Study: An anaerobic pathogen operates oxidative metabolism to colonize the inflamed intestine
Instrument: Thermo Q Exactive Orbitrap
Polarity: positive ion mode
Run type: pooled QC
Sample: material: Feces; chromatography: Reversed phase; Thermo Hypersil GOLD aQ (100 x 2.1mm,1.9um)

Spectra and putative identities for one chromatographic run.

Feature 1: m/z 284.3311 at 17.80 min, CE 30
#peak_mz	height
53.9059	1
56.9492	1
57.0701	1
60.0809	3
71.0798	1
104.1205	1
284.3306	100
Ion formula C19H42N+; adduct and structure open. Class: Organonitrogen compounds.
Peak assignments: 284.3306 = C19H42N+ precursor; 60.0809 = C3H10N+; 57.0701 = C4H9+

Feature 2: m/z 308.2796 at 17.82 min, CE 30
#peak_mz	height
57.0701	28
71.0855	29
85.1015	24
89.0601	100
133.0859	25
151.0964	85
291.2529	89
Ion C16H38NO4+, likely [M+NH4]+ of C16H34O4; structure open.
Possible structures for C16H34O4 [M+NH4]+ (probability): 49% 2-[2-(2-decoxyethoxy)ethoxy]ethanol, CCCCCCCCCCOCCOCCOCCO; 14% 2-[2-[2-(8-methylnonoxy)ethoxy]ethoxy]ethanol, CC(C)CCCCCCCOCCOCCOCCO; 6% 2-[2-[2-(3-methylnonoxy)ethoxy]ethoxy]ethanol, CCCCCCC(C)CCOCCOCCOCCO; 4% 2-[2-[2-(7-methylnonoxy)ethoxy]ethoxy]ethanol, CCC(C)CCCCCCOCCOCCOCCO; 27% none of these
Peak assignments: 291.2529 = C16H35O4+ loss of NH3; 151.0964 = C6H15O4+; 85.1015 = C6H13+; 71.0855 = C5H11+; 57.0701 = C4H9+

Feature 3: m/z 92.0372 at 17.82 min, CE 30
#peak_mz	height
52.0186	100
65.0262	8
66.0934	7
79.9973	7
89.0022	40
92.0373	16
Not annotated.

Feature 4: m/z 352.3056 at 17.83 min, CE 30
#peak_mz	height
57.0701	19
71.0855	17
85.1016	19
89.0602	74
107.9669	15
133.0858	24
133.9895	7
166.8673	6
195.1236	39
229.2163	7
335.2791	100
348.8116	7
Ion C18H42NO5+, likely [M+NH4]+ of C18H38O5; structure open.
Possible structures for C18H38O5 [M+NH4]+ (probability): 37% 2-[2-[2-(2-decoxyethoxy)ethoxy]ethoxy]ethanol, CCCCCCCCCCOCCOCCOCCOCCO; 5% 2-[2-[2-[2-(8-methylnonoxy)ethoxy]ethoxy]ethoxy]ethanol, CC(C)CCCCCCCOCCOCCOCCOCCO; 58% none of these
Peak assignments: 335.2791 = C18H39O5+ loss of NH3; 195.1236 = C8H19O5+; 85.1016 = C6H13+; 71.0855 = C5H11+; 57.0701 = C4H9+

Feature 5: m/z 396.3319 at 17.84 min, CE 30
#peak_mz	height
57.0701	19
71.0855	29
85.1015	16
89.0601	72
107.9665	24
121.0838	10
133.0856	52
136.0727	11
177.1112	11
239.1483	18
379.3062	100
Ion C20H46NO6+, likely [M+NH4]+ of C20H42O6; structure open.
Possible structures for C20H42O6 [M+NH4]+ (probability): 52% 2-[2-[2-[2-(2-decoxyethoxy)ethoxy]ethoxy]ethoxy]ethanol, CCCCCCCCCCOCCOCCOCCOCCOCCO; 6% CCCCC(C)CCCCOCCOCCOCCOCCOCCO; 5% CCCCCCC(C)CCOCCOCCOCCOCCOCCO; 4% CC(C)CCCCCCCOCCOCCOCCOCCOCCO; 4% CCCCCC(C)CCCOCCOCCOCCOCCOCCO; 29% none of these
Peak assignments: 379.3062 = C20H43O6+ loss of NH3; 239.1483 = C10H23O6+; 133.0856 = C6H13O3+; 89.0601 = C4H9O2+; 85.1015 = C6H13+; 71.0855 = C5H11+; 57.0701 = C4H9+

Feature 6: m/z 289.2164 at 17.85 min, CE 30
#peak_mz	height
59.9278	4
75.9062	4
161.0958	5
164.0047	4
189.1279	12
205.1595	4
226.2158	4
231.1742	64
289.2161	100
Ion formula C19H29O2+; adduct and structure open.
Possible structures for C19H28O2 [M+H]+ (probability): 22% CC1COC(C)(c2ccc3c(c2)C(C)(C)CCC3(C)C)O1; 7% Cc1cc2c(cc1C1OCC(C)O1)C(C)(C)CCC2(C)C; 5% 1-[2,4,6-tri(propan-2-yl)phenyl]butane-1,3-dione, CC(=O)CC(=O)c1c(C(C)C)cc(C(C)C)cc1C(C)C; 66% none of these
Peak assignments: 289.2161 = C19H29O2+ precursor; 231.1742 = C16H23O+ loss of C3H6O; 205.1595 = C14H21O+ loss of C5H8O; 189.1279 = C13H17O+; 161.0958 = C11H13O+

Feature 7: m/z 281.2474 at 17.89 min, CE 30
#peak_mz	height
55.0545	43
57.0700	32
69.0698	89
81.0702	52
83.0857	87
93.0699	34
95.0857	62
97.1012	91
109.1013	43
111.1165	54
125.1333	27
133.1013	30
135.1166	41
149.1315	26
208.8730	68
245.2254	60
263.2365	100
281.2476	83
Ion formula C18H33O2+; adduct and structure open. Class: Fatty Acyls.
Peak assignments: 281.2476 = C18H33O2+ precursor; 263.2365 = C18H31O+ loss of H2O; 135.1166 = C10H15+; 133.1013 = C10H13+; 125.1333 = C9H17+; 111.1165 = C8H15+; 109.1013 = C8H13+; 97.1012 = C7H13+; 95.0857 = C7H11+; 93.0699 = C7H9+; 83.0857 = C6H11+; 81.0702 = C6H9+; 69.0698 = C5H9+; 57.0700 = C4H9+; 55.0545 = C4H7+

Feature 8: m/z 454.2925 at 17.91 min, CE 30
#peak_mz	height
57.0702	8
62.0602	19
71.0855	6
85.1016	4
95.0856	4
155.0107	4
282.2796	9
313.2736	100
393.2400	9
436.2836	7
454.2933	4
LPE 16:0, C21H44NO7P, [M+H]+; lysophosphatidylethanolamine by its class-specific fragments.
Peak assignments: 454.2933 = C21H45NO7P+ precursor; 436.2836 = C21H43NO6P+ loss of H2O; 393.2400 = C19H38O6P+ loss of C2H7NO; 313.2736 = C19H37O3+; 282.2796 = C18H36NO+; 155.0107 = C3H8O5P+; 95.0856 = C7H11+; 85.1016 = C6H13+; 71.0855 = C5H11+; 62.0602 = C2H8NO+; 57.0702 = C4H9+

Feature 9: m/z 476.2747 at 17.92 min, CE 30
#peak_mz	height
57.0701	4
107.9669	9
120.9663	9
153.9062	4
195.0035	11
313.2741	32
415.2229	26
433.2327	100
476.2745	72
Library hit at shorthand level: LPE 16:0 | C21H44NO7P | [M+Na]+.
Peak assignments: 476.2745 = C21H44NNaO7P+ precursor; 433.2327 = C19H39NaO7P+ loss of C2H5N; 415.2229 = C19H37NaO6P+ loss of C2H7NO; 313.2741 = C19H37O3+; 195.0035 = C3H9NaO6P+

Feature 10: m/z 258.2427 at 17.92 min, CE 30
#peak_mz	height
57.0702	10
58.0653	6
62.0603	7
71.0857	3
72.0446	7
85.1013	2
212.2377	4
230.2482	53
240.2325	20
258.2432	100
Ion C15H32NO2+, likely [M+H]+ of C15H31NO2; structure open. Class: Carboxylic acids and derivatives.
Possible structures for C15H31NO2 [M+H]+ (probability): 20% CCCCCCCCCCCCN(C=O)CCO (in silico); 80% none of these
Peak assignments: 258.2432 = C15H32NO2+ precursor; 240.2325 = C15H30NO+ loss of H2O; 230.2482 = C14H32NO+ loss of CO; 212.2377 = C14H30N+ loss of CH2O2; 72.0446 = C3H6NO+; 71.0857 = C5H11+; 62.0603 = C2H8NO+; 58.0653 = C3H8N+; 57.0702 = C4H9+

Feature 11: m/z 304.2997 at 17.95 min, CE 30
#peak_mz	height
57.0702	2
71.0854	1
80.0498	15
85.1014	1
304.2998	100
Cetylpyridinium, CCCCCCCCCCCCCCCC[n+]1ccccc1 or a close isomer (C21H38N, [M]+).
Possible structures for C21H38N [M]+ (probability): 98% Cetylpyridinium, CCCCCCCCCCCCCCCC[n+]1ccccc1; 2% none of these
Peak assignments: 304.2998 = C21H38N+ precursor; 85.1014 = C6H13+; 80.0498 = C5H6N+; 71.0854 = C5H11+; 57.0702 = C4H9+

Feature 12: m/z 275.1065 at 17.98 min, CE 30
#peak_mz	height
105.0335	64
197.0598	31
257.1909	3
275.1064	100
Ion C19H15O2+, likely [M+H]+ of C19H14O2; structure open. Class: Benzene and substituted derivatives.
Possible structures for C19H14O2 [M+H]+ (probability): 19% 4-Phenoxybenzophenone, O=C(c1ccccc1)c1ccc(Oc2ccccc2)cc1; 11% [4-(4-hydroxyphenyl)phenyl]-phenylmethanone, O=C(c1ccccc1)c1ccc(-c2ccc(O)cc2)cc1; 70% none of these
Peak assignments: 275.1064 = C19H15O2+ precursor; 197.0598 = C13H9O2+ loss of C6H6; 105.0335 = C7H5O+

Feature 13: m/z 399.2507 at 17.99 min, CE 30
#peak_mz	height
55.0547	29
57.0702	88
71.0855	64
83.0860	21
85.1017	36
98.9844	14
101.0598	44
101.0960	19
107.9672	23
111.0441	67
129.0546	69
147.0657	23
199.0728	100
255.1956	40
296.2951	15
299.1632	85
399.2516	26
C18H39O7P, seen as [M+H]+; assigned to Tri(butoxyethyl)phosphate, CCCCOCCOP(=O)(OCCOCCCC)OCCOCCCC. Class: Organic phosphoric acids and derivatives.
Possible structures for C18H39O7P [M+H]+ (probability): 94% Tri(butoxyethyl)phosphate, CCCCOCCOP(=O)(OCCOCCCC)OCCOCCCC; 6% none of these
Peak assignments: 399.2516 = C18H40O7P+ precursor; 255.1956 = C15H27O3+; 199.0728 = C6H16O5P+; 147.0657 = C6H11O4+; 129.0546 = C6H9O3+; 111.0441 = C6H7O2+; 101.0960 = C6H13O+ from *CCOCCCC; 101.0598 = C5H9O2+; 98.9844 = H4O4P+; 85.1017 = C6H13+; 83.0860 = C6H11+; 71.0855 = C5H11+; 57.0702 = C4H9+ from *CCCC; 55.0547 = C4H7+

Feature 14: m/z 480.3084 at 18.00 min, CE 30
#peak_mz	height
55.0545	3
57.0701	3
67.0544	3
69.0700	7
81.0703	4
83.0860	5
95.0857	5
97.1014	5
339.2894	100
LPE 18:1, C23H46NO7P, [M+H]+; lysophosphatidylethanolamine by its class-specific fragments.
Peak assignments: 339.2894 = C21H39O3+; 97.1014 = C7H13+; 95.0857 = C7H11+; 83.0860 = C6H11+; 81.0703 = C6H9+; 69.0700 = C5H9+

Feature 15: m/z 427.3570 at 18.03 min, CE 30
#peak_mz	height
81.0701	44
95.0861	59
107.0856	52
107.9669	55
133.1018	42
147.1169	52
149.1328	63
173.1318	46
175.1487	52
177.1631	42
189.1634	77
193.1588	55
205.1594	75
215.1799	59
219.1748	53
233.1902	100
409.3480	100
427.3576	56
Ion C29H47O2+, likely [M+H]+ of C29H46O2; structure open.
Peak assignments: 427.3576 = C29H47O2+ precursor; 409.3480 = C29H45O+ loss of H2O; 233.1902 = C16H25O+; 219.1748 = C15H23O+; 215.1799 = C16H23+; 205.1594 = C14H21O+; 193.1588 = C13H21O+; 189.1634 = C14H21+; 177.1631 = C13H21+; 175.1487 = C13H19+; 173.1318 = C13H17+; 149.1328 = C11H17+; 147.1169 = C11H15+; 133.1018 = C10H13+; 107.0856 = C8H11+; 95.0861 = C7H11+; 81.0701 = C6H9+

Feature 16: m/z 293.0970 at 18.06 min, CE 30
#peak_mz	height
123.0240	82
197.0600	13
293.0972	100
Ion C19H14FO2+, likely [M+H]+ of C19H13FO2; structure open.
Possible structures for C19H13FO2 [M+H]+ (probability): 14% (2-fluorophenyl)-(4-phenoxyphenyl)methanone, O=C(c1ccc(Oc2ccccc2)cc1)c1ccccc1F; 6% (4-fluorophenyl)-(4-phenoxyphenyl)methanone, O=C(c1ccc(F)cc1)c1ccc(Oc2ccccc2)cc1; 80% none of these
Peak assignments: 293.0972 = C19H14FO2+ precursor; 197.0600 = C13H9O2+ loss of C6H5F; 123.0240 = C7H4FO+

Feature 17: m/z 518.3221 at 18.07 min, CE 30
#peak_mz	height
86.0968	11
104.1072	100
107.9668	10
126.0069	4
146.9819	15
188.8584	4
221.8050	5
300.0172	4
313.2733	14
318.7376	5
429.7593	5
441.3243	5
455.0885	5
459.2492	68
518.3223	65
Lipid LPC 16:0 (C24H50NO7P, [M+Na]+), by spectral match. The spectrum gives chain length, not branching or attachment site.
Peak assignments: 518.3223 = C24H50NNaO7P+ precursor; 459.2492 = C21H41NaO7P+ loss of C3H9N; 313.2733 = C19H37O3+; 146.9819 = C2H5NaO4P+; 104.1072 = C5H14NO+; 86.0968 = C5H12N+

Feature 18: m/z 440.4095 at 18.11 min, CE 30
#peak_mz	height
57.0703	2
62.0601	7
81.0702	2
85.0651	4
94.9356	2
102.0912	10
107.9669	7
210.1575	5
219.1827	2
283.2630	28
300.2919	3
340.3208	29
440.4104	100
Ion C27H54NO3+, likely [M+H]+ of C27H53NO3; structure open.
Possible structures for C27H53NO3 [M+H]+ (probability): 20% CCCCCCCCCCCCCCCC(=O)OCCN1C(C)(C)CC(O)CC1(C)C (in silico); 80% none of these
Peak assignments: 440.4104 = C27H54NO3+ precursor; 340.3208 = C21H42NO2+; 283.2630 = C18H35O2+; 102.0912 = C5H12NO+; 85.0651 = C5H9O+; 81.0702 = C6H9+; 62.0601 = C2H8NO+; 57.0703 = C4H9+

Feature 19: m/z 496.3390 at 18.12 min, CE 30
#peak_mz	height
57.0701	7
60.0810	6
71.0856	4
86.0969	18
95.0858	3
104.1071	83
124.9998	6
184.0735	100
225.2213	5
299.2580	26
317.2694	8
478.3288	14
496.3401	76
Lipid: LPC 16:0 (C24H50NO7P, [M+H]+). Branching and the place of the chain on the backbone are not determined.
Peak assignments: 496.3401 = C24H51NO7P+ precursor; 478.3288 = C24H49NO6P+ loss of H2O; 317.2694 = C18H37O4+; 299.2580 = C18H35O3+; 225.2213 = C15H29O+; 184.0735 = C5H15NO4P+; 124.9998 = C2H6O4P+; 104.1071 = C5H14NO+; 86.0969 = C5H12N+; 71.0856 = C5H11+; 60.0810 = C3H10N+; 57.0701 = C4H9+

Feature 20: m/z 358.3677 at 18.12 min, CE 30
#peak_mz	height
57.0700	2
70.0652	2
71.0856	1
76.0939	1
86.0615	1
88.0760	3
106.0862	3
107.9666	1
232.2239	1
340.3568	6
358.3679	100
Ion formula C22H48NO2+; adduct and structure open.
Peak assignments: 358.3679 = C22H48NO2+ precursor; 340.3568 = C22H46NO+ loss of H2O; 71.0856 = C5H11+; 57.0700 = C4H9+
